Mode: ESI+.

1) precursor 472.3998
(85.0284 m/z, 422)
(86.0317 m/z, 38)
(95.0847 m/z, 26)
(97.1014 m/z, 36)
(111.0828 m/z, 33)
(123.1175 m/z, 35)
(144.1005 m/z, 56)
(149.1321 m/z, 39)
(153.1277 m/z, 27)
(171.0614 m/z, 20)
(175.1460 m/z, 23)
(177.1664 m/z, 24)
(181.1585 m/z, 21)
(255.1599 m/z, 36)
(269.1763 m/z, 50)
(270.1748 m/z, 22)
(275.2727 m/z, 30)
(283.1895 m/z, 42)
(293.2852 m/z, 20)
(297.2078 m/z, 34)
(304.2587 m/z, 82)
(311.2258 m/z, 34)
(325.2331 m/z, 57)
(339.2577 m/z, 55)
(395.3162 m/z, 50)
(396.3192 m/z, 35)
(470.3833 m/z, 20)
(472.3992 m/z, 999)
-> CAR 20:0;O, C27H53NO5, [M+H]+; acylcarnitine by its class-specific fragments. It comes off at 6.0 min.
Peak assignments: m/z 85.0284 C4H5O2+; m/z 95.0847 C7H11+; m/z 97.1014 C7H13+; m/z 123.1175 C9H15+; m/z 149.1321 C11H17+; m/z 153.1277 C10H17O+; m/z 181.1585 C12H21O+; m/z 255.1599 C14H23O4+; m/z 395.3162 C24H43O4+ (C3H11NO lost); m/z 472.3992 C27H54NO5+ precursor

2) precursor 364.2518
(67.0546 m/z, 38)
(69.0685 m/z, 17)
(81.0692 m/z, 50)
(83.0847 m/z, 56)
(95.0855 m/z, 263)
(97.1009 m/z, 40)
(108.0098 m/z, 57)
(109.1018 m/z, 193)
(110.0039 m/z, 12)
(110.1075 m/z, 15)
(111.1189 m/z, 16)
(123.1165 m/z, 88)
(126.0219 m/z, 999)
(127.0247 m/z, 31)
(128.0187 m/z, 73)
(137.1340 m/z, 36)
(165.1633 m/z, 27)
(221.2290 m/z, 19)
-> [M+H]+, C18H37NO4S, CCCCCCCCCCCCCCCC(=O)NCCS(=O)(=O)O, Tau-C16:0 [level 2] Chain, branch and double-bond positions are not determined. It comes off at 6.8 min.
Peak assignments: m/z 81.0692 C6H9+; m/z 83.0847 C6H11+; m/z 95.0855 C7H11+; m/z 97.1009 C7H13+; m/z 109.1018 C8H13+; m/z 123.1165 C9H15+; m/z 126.0219 C2H8NO3S+

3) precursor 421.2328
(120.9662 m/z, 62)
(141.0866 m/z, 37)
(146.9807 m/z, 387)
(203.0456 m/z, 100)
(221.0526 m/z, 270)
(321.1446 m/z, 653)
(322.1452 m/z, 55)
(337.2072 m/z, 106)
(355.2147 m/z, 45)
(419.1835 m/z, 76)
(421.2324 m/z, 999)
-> [M+Na]+, C18H39O7P, CCCCOCCOP(=O)(OCCOCCCC)OCCOCCCC, Tri(butoxyethyl)phosphate [level 2]. Compound class: Organic phosphoric acids and derivatives. It comes off at 6.9 min.
Peak assignments: m/z 321.1446 C12H27NaO6P+ (C6H12O lost); m/z 421.2324 C18H39NaO7P+ precursor

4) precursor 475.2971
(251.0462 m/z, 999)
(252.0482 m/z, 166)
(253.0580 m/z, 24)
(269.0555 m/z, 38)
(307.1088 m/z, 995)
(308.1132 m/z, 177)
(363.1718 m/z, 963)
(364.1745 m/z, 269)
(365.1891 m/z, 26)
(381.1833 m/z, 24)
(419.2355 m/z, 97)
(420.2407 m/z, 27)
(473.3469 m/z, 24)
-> Likely formula C28H43O4P ([M+H]+, ion C28H44O4P+). Likely class: Organic phosphoric acids and derivatives. It comes off at 8.5 min.
Peak assignments: m/z 251.0462 C12H12O4P+; m/z 307.1088 C16H20O4P+ (C12H24 lost); m/z 363.1718 C20H28O4P+ (C8H16 lost); m/z 419.2355 C24H36O4P+ (C4H8 lost)
Possible structures for C28H43O4P [M+H]+ (probability): bis(2,4-ditert-butylphenyl) hydrogen phosphate, CC(C)(C)c1ccc(OP(=O)(O)Oc2ccc(C(C)(C)C)cc2C(C)(C)C)c(C(C)(C)C)c1 30%; bis(2,6-ditert-butylphenyl) hydrogen phosphate, CC(C)(C)c1cccc(C(C)(C)C)c1OP(=O)(O)Oc1c(C(C)(C)C)cccc1C(C)(C)C 7%; CC(C)(C)CC(C)(C)c1ccc(OP(=O)(O)Oc2ccc(C(C)(C)CC(C)(C)C)cc2)cc1 4%; bis(3,5-ditert-butylphenyl) hydrogen phosphate, CC(C)(C)c1cc(OP(=O)(O)Oc2cc(C(C)(C)C)cc(C(C)(C)C)c2)cc(C(C)(C)C)c1 3%; other 56%

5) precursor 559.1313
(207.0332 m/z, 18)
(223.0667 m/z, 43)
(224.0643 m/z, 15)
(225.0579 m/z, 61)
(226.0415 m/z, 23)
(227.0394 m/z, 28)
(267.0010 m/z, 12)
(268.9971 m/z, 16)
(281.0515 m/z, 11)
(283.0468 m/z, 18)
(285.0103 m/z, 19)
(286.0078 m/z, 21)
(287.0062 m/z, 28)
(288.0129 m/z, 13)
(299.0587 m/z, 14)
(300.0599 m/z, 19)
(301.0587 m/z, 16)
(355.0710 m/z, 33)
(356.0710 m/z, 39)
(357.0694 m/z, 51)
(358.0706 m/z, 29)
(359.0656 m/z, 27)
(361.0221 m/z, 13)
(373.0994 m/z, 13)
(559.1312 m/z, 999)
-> No confident match or formula. It comes off at 8.5 min.

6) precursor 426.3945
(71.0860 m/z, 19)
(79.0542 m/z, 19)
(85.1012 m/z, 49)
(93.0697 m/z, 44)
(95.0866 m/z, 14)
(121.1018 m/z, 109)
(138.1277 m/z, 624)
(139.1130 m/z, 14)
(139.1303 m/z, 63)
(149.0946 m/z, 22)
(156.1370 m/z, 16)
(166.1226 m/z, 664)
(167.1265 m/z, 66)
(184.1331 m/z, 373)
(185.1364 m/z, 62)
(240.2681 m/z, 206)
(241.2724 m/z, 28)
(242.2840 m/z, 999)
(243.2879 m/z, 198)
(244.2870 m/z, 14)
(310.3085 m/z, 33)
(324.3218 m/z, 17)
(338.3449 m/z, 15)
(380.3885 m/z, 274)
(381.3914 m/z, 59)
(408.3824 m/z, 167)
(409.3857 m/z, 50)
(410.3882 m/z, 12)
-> Likely formula C26H51NO3 ([M+H]+, ion C26H52NO3+). Likely class: Fatty Acyls. It comes off at 8.8 min.
Peak assignments: m/z 85.1012 C6H13+; m/z 93.0697 C7H9+; m/z 121.1018 C9H13+; m/z 138.1277 C9H16N+; m/z 166.1226 C10H16NO+; m/z 184.1331 C10H18NO2+; m/z 240.2681 C16H34N+ (C10H18O3 lost); m/z 242.2840 C16H36N+ (C10H16O3 lost); m/z 380.3885 C25H50NO+ (CH2O2 lost); m/z 408.3824 C26H50NO2+ (H2O lost)
Possible structures for C26H51NO3 [M+H]+ (probability): CCCCCCCCCCCCCCCCNC(=O)CCCCCCCCC(=O)O (in silico) 18%; other 82%

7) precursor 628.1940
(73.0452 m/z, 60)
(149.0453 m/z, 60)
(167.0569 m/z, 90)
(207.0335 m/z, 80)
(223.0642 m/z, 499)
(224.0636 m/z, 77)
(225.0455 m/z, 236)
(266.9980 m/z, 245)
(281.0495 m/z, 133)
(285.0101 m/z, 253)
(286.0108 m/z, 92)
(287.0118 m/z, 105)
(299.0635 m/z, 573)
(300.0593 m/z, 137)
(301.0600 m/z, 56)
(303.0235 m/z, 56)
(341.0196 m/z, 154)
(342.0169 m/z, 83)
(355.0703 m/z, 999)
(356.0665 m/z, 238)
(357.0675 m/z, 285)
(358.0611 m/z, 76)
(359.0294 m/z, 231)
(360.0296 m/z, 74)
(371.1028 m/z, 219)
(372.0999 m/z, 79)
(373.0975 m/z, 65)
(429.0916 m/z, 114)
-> No annotation. It comes off at 9.1 min.

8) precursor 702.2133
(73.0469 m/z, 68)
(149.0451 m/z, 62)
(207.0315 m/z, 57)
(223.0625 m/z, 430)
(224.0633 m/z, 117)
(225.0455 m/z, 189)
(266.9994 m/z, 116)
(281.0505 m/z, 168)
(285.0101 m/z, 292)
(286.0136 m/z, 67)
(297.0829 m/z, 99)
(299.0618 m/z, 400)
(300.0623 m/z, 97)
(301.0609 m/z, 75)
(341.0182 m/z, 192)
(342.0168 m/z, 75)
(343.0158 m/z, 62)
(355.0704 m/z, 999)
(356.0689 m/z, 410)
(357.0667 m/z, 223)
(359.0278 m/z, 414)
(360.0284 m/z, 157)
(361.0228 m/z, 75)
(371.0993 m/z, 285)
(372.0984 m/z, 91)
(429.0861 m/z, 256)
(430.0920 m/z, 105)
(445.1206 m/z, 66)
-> No annotation. It comes off at 9.6 min.

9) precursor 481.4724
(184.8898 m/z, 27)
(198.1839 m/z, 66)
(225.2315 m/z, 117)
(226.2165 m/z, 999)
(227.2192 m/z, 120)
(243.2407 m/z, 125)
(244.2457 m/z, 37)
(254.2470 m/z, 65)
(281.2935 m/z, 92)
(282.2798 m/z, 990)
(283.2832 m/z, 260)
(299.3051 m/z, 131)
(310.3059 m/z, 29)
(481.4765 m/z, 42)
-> Likely formula C30H60N2O2 ([M+H]+, ion C30H61N2O2+). It comes off at 10.1 min.
Peak assignments: m/z 226.2165 C14H28NO+; m/z 254.2470 C16H32NO+; m/z 282.2798 C18H36NO+ (C12H25NO lost); m/z 299.3051 C18H39N2O+ (C12H22O lost); m/z 481.4765 C30H61N2O2+ precursor
Possible structures for C30H60N2O2 [M+H]+ (probability): CCCCCCCCCCCCCCCC(=O)NCCNC(=O)CCCCCCCCCCC (in silico) 18%; other 82%

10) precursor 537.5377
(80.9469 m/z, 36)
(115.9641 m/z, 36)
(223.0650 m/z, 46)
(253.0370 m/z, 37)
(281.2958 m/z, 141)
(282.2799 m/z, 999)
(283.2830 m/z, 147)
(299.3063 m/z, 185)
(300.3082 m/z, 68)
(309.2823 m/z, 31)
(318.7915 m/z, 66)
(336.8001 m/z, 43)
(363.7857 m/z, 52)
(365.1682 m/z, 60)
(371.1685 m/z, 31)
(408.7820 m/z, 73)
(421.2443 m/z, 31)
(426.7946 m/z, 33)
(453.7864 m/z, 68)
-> Not annotated. It comes off at 10.1 min.

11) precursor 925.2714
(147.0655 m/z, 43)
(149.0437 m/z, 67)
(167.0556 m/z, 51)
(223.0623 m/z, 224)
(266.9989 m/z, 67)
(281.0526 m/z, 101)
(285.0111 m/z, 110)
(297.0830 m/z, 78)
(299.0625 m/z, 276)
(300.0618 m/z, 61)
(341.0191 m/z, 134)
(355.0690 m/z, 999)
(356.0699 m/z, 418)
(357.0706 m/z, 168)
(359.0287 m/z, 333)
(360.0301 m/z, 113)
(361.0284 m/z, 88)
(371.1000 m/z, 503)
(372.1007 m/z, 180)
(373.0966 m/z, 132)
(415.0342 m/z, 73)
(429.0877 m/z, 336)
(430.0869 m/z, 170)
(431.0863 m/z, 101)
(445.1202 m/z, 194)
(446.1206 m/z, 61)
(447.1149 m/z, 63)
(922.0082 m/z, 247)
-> Unassigned. It comes off at 10.9 min.

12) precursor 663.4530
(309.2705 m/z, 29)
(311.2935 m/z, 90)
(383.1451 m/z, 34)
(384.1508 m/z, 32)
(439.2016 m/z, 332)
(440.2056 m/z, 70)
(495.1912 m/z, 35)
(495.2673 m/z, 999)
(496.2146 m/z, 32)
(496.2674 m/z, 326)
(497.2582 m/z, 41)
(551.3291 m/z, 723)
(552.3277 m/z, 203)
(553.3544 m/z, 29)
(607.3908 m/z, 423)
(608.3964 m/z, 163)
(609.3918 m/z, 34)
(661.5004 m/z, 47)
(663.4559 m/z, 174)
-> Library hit: Tris(2,4-di-tert-butylphenyl)phosphate; C42H63O4P; [M+H]+; CC(C)(C)c1ccc(OP(=O)(Oc2ccc(C(C)(C)C)cc2C(C)(C)C)Oc2ccc(C(C)(C)C)cc2C(C)(C)C)c(C(C)(C)C)c1. It comes off at 11.3 min.
Peak assignments: m/z 495.2673 C30H40O4P+ (C12H24 lost); m/z 551.3291 C34H48O4P+ (C8H16 lost); m/z 607.3908 C38H56O4P+ (C4H8 lost); m/z 663.4559 C42H64O4P+ precursor

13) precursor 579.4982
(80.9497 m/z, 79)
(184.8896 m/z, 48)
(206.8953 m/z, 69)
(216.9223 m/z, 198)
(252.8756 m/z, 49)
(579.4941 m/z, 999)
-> Not annotated. It comes off at 12.1 min.

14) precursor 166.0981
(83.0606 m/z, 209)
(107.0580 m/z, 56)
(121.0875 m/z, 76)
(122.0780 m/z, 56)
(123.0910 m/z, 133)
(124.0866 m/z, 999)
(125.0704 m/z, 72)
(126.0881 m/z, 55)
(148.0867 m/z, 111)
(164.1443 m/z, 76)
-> Likely formula C8H11N3O ([M+H]+, ion C8H12N3O+). Likely class: Organonitrogen compounds. It comes off at 12.1 min.
Peak assignments: m/z 83.0606 C4H7N2+ (C4H5NO lost); m/z 123.0910 C7H11N2+ (HNCO lost); m/z 124.0866 C6H10N3+ (C2H2O lost); m/z 125.0704 C6H9N2O+ (C2H3N lost); m/z 148.0867 C8H10N3+ (H2O lost)
Possible structures for C8H11N3O [M+H]+ (probability): N-(4,6-dimethylpyrimidin-2-yl)acetamide, CC(=O)Nc1nc(C)cc(C)n1 5%; N-(2,5-dimethylpyrimidin-4-yl)acetamide, CC(=O)Nc1nc(C)ncc1C (in silico) 5%; other 90%

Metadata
Sample origin: Acinonyx jubatus
Acquired on: maXis
Study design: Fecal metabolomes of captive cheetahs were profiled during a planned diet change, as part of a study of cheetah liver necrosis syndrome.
Sample: extract: 50% methanol; method: C18 UHPLC, maXis Q-TOF, positive mode; treatment: beef-only diet; material: feces
Project: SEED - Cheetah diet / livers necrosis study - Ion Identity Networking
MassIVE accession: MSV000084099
